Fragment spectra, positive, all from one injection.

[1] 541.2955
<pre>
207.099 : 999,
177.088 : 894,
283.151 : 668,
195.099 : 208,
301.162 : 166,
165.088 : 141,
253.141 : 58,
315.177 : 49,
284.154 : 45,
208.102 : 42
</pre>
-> No confident match or formula. Eluted at 251 s.

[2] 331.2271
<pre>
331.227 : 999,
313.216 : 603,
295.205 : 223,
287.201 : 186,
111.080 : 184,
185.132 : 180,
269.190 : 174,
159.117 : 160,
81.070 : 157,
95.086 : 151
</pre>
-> The ion is C21H31O3+. Estimated probability 0.99. Eluted at 248 s.
Annotated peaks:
81.070 C6H9+
95.086 C7H11+
111.080 C7H11O+
159.117 C12H15+
185.132 C14H17+
269.190 C19H25O+
287.201 C19H27O2+
295.205 C21H27O+
313.216 C21H29O2+
331.227 C21H31O3+ (precursor)

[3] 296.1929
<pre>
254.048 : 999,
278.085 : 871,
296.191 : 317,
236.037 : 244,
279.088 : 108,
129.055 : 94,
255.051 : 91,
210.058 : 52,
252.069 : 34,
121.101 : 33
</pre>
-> No annotation. Eluted at 237 s.

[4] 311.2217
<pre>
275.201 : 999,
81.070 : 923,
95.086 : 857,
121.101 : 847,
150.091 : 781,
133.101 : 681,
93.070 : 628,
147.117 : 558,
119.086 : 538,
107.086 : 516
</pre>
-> The ion is C18H31O4+. Estimated probability 1.00. Eluted at 238 s.
Annotated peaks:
81.070 C6H9+
93.070 C7H9+
95.086 C7H11+
107.086 C8H11+
119.086 C9H11+
133.101 C10H13+
147.117 C11H15+
275.201 C18H27O2+

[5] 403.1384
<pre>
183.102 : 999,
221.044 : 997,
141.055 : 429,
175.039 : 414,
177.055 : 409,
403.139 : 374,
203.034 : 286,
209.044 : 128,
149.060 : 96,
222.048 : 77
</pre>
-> Likely formula C21H22O8 ([M+H]+, ion C21H23O8+). Estimated probability 0.93. Eluted at 241 s.
Annotated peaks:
141.055 C7H9O3+
149.060 C9H9O2+
175.039 C10H7O3+
177.055 C10H9O3+
183.102 C10H15O3+
203.034 C11H7O4+
209.044 C10H9O5+
221.044 C11H9O5+
403.139 C21H23O8+ (precursor)

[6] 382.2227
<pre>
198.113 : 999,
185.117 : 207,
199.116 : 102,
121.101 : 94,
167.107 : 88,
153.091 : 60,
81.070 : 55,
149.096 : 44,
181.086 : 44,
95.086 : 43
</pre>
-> The ion is C20H32NO6+. Estimated probability 0.96. Eluted at 237 s.
Annotated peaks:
81.070 C6H9+
95.086 C7H11+
149.096 C10H13O+
153.091 C9H13O2+
167.107 C10H15O2+
181.086 C10H13O3+
185.117 C10H17O3+
198.113 C10H16NO3+

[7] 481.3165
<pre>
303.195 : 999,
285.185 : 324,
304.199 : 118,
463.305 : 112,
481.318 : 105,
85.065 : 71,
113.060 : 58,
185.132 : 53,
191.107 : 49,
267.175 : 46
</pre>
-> Likely formula C27H44O7 ([M+H]+, ion C27H45O7+). Likely class: Steroids and steroid derivatives. Estimated probability 0.91. Eluted at 243 s.
Annotated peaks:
85.065 C5H9O+
113.060 C6H9O2+
185.132 C14H17+
191.107 C12H15O2+
303.195 C19H27O3+
463.305 C27H43O6+
481.318 C27H45O7+ (precursor)

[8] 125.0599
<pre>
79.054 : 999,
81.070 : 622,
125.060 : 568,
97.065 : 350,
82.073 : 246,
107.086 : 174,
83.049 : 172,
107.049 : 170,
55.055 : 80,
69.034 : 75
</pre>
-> The ion is C7H9O2+. Estimated probability 0.99. Eluted at 239 s.
Annotated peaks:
55.055 C4H7+
69.034 C4H5O+
79.054 C6H7+
81.070 C6H9+
83.049 C5H7O+
97.065 C6H9O+
107.049 C7H7O+
125.060 C7H9O2+ (precursor)

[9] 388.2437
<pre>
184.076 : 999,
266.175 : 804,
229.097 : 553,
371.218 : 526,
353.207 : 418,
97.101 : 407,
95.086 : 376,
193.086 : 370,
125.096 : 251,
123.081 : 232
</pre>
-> C18H34N3O6+ fits the precursor and fragments; [M+H]+ of C18H33N3O6. Structure not assigned. Eluted at 243 s.
Annotated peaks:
95.086 C7H11+
97.101 C7H13+
123.081 C8H11O+
125.096 C8H13O+
184.076 C12H10NO+
193.086 C11H13O3+
266.175 C15H24NO3+
353.207 C18H29N2O5+
371.218 C18H31N2O6+

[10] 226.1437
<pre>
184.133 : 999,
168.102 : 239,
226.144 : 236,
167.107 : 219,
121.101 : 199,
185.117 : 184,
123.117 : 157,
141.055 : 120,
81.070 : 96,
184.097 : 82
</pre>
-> The ion is C12H20NO3+. Estimated probability 0.99. Eluted at 242 s.
Annotated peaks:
81.070 C6H9+
123.117 C9H15+
141.055 C7H9O3+
167.107 C10H15O2+
168.102 C9H14NO2+
184.097 C9H14NO3+
184.133 C10H18NO2+
185.117 C10H17O3+
226.144 C12H20NO3+ (precursor)

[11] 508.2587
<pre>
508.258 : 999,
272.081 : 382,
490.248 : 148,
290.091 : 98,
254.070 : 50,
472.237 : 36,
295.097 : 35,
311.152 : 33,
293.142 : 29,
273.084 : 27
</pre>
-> No annotation. Eluted at 237 s.

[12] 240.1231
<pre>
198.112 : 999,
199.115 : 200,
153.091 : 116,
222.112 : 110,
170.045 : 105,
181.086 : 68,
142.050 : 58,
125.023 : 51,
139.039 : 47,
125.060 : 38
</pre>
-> Likely formula C12H17NO4 ([M+H]+, ion C12H18NO4+). Estimated probability 0.95. Eluted at 245 s.
Annotated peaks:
125.023 C6H5O3+
139.039 C7H7O3+
142.050 C6H8NO3+
153.091 C9H13O2+
170.045 C7H8NO4+
181.086 C10H13O3+
198.112 C10H16NO3+
222.112 C12H16NO3+

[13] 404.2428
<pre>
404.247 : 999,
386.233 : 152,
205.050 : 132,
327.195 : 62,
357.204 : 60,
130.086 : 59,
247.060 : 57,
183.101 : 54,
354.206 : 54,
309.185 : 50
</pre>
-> No annotation. Eluted at 245 s.

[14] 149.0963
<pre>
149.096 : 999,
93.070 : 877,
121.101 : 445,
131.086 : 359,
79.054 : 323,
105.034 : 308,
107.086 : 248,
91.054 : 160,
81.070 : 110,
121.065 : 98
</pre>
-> The ion is C10H13O+. Estimated probability 1.00. Eluted at 240 s.
Annotated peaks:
79.054 C6H7+
81.070 C6H9+
91.054 C7H7+
93.070 C7H9+
105.034 C7H5O+
107.086 C8H11+
121.065 C8H9O+
131.086 C10H11+
149.096 C10H13O+ (precursor)

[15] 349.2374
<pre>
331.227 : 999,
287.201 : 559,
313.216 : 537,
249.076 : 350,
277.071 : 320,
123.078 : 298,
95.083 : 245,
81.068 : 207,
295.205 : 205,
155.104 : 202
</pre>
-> The ion is C21H33O4+. Likely class: Steroids and steroid derivatives. Estimated probability 1.00. Eluted at 249 s.
Annotated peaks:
287.201 C19H27O2+
295.205 C21H27O+
313.216 C21H29O2+
331.227 C21H31O3+
Possible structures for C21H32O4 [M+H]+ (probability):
CC(=O)C1(O)CCC2C3CCC4CC(O)CCC4(C)C3C(=O)CC21C: 0.47
5beta-dihydrocorticosterone, CC12CC(O)C3C(CCC4CC(=O)CCC43C)C1CCC2C(=O)CO: 0.10
not listed: 0.43

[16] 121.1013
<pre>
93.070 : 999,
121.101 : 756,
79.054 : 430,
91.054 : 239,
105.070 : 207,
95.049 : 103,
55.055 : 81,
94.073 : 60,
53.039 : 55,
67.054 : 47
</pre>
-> The ion is C9H13+. Estimated probability 1.00. May be an in-source fragment of scan 14. Eluted at 236 s.
Annotated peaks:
53.039 C4H5+
55.055 C4H7+
67.054 C5H7+
79.054 C6H7+
91.054 C7H7+
93.070 C7H9+
105.070 C8H9+

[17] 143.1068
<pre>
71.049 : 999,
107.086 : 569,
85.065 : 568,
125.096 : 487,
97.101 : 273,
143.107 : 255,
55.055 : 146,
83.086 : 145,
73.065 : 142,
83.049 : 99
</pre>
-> The ion is C8H15O2+. Estimated probability 1.00. Eluted at 250 s.
Annotated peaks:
55.055 C4H7+
71.049 C4H7O+
73.065 C4H9O+
83.049 C5H7O+
83.086 C6H11+
85.065 C5H9O+
97.101 C7H13+
107.086 C8H11+
125.096 C8H13O+
143.107 C8H15O2+ (precursor)

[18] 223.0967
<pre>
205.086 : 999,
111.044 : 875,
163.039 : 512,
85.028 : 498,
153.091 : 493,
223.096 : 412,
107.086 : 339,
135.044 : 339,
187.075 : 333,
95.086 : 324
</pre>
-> The ion is C12H15O4+. Estimated probability 1.00. Eluted at 235 s.
Annotated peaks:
85.028 C4H5O2+
95.086 C7H11+
107.086 C8H11+
111.044 C6H7O2+
135.044 C8H7O2+
153.091 C9H13O2+
163.039 C9H7O3+
187.075 C12H11O2+
205.086 C12H13O3+
223.096 C12H15O4+ (precursor)

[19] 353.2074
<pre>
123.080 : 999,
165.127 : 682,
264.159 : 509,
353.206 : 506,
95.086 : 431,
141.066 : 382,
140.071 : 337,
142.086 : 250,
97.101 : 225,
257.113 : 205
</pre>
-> The ion is C18H29N2O5+. Estimated probability 0.93. Eluted at 243 s.
Annotated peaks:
95.086 C7H11+
97.101 C7H13+
123.080 C8H11O+
140.071 C7H10NO2+
141.066 C6H9N2O2+
142.086 C7H12NO2+
165.127 C11H17O+
257.113 C11H17N2O5+
264.159 C15H22NO3+
353.206 C18H29N2O5+ (precursor)

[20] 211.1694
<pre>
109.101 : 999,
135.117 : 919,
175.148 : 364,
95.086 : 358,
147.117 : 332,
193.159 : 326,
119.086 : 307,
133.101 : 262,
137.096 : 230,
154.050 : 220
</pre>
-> Likely formula C13H22O2 ([M+H]+, ion C13H23O2+). Estimated probability 0.82. Eluted at 240 s.
Annotated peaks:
95.086 C7H11+
109.101 C8H13+
133.101 C10H13+
135.117 C10H15+
137.096 C9H13O+
147.117 C11H15+
175.148 C13H19+
193.159 C13H21O+

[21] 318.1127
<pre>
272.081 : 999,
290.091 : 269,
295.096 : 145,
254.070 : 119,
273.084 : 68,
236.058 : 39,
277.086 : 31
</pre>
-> No annotation. Eluted at 236 s.

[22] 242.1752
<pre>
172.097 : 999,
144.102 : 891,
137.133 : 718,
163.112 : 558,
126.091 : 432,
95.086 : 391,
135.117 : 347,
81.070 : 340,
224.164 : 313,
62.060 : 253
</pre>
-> Likely formula C13H23NO3 ([M+H]+, ion C13H24NO3+). Estimated probability 0.91. Eluted at 249 s.
Annotated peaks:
62.060 C2H8NO+
81.070 C6H9+
95.086 C7H11+
126.091 C7H12NO+
135.117 C10H15+
137.133 C10H17+
144.102 C7H14NO2+
163.112 C11H15O+
172.097 C8H14NO3+
224.164 C13H22NO2+

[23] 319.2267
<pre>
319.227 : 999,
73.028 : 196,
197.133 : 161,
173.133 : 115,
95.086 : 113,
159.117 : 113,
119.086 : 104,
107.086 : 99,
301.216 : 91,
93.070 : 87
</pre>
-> The ion is C20H31O3+. Estimated probability 1.00. Eluted at 248 s.
Annotated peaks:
73.028 C3H5O2+
93.070 C7H9+
95.086 C7H11+
107.086 C8H11+
119.086 C9H11+
159.117 C12H15+
173.133 C13H17+
301.216 C20H29O2+
319.227 C20H31O3+ (precursor)

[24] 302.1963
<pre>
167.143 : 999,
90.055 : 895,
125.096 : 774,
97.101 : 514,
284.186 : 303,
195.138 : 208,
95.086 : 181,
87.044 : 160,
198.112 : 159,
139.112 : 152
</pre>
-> Likely formula C15H27NO5 ([M+H]+, ion C15H28NO5+). Likely class: Carboxylic acids and derivatives. Estimated probability 0.98. Eluted at 250 s.
Annotated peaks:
87.044 C4H7O2+
90.055 C3H8NO2+
95.086 C7H11+
97.101 C7H13+
125.096 C8H13O+
139.112 C9H15O+
167.143 C11H19O+
195.138 C12H19O2+
198.112 C10H16NO3+
284.186 C15H26NO4+

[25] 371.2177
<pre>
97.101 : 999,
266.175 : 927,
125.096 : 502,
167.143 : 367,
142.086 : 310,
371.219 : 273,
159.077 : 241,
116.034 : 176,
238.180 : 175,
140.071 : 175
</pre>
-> Tentative composition C18H31N2O6+. This ion alone may not settle the call. Estimated probability 0.61. Eluted at 241 s.
Annotated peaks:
97.101 C7H13+
116.034 C4H6NO3+
125.096 C8H13O+
140.071 C7H10NO2+
142.086 C7H12NO2+
159.077 C6H11N2O3+
167.143 C11H19O+
238.180 C14H24NO2+
266.175 C15H24NO3+
371.219 C18H31N2O6+ (precursor)

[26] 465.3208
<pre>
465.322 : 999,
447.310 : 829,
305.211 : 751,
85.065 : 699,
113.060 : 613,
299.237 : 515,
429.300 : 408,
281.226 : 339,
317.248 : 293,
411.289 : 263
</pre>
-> The ion is C27H45O6+. Estimated probability 1.00. Eluted at 239 s.
Annotated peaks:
85.065 C5H9O+
113.060 C6H9O2+
299.237 C21H31O+
305.211 C19H29O3+
317.248 C21H33O2+
411.289 C27H39O3+
429.300 C27H41O4+
447.310 C27H43O5+
465.322 C27H45O6+ (precursor)

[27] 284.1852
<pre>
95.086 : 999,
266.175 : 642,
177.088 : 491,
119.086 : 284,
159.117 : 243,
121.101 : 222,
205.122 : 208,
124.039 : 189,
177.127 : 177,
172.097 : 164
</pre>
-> The ion is C15H26NO4+. Estimated probability 1.00. Eluted at 246 s.
Annotated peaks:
95.086 C7H11+
119.086 C9H11+
124.039 C6H6NO2+
159.117 C12H15+
172.097 C8H14NO3+
177.127 C12H17O+
205.122 C13H17O2+
266.175 C15H24NO3+

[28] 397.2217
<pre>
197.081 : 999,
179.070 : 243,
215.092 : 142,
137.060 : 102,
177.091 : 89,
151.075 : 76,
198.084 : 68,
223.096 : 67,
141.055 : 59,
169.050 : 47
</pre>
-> Tentative composition C21H33O7+. Estimated probability 0.89. Eluted at 251 s.
Annotated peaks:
137.060 C8H9O2+
141.055 C7H9O3+
151.075 C9H11O2+
169.050 C8H9O4+
177.091 C11H13O2+
179.070 C10H11O3+
197.081 C10H13O4+
215.092 C10H15O5+
223.096 C12H15O4+

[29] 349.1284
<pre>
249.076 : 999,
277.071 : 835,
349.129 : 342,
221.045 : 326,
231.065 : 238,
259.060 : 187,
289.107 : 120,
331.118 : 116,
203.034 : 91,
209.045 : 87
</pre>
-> The ion is C18H21O7+. Estimated probability 1.00. Eluted at 236 s.
Annotated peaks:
203.034 C11H7O4+
209.045 C10H9O5+
221.045 C11H9O5+
231.065 C13H11O4+
249.076 C13H13O5+
259.060 C14H11O5+
277.071 C14H13O6+
289.107 C16H17O5+
331.118 C18H19O6+
349.129 C18H21O7+ (precursor)

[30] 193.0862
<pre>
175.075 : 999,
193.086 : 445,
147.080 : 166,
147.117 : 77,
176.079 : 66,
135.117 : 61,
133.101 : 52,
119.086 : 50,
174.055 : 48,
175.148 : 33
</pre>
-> The ion is C11H13O3+. Estimated probability 1.00. Eluted at 239 s.
Annotated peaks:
119.086 C9H11+
147.080 C10H11O+
175.075 C11H11O2+
193.086 C11H13O3+ (precursor)

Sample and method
Species: Alternaria
Mass spectrometer: Q Exactive
Run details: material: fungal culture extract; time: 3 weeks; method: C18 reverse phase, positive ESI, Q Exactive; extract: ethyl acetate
Study: Chemical and Genetic Fungal Diversity
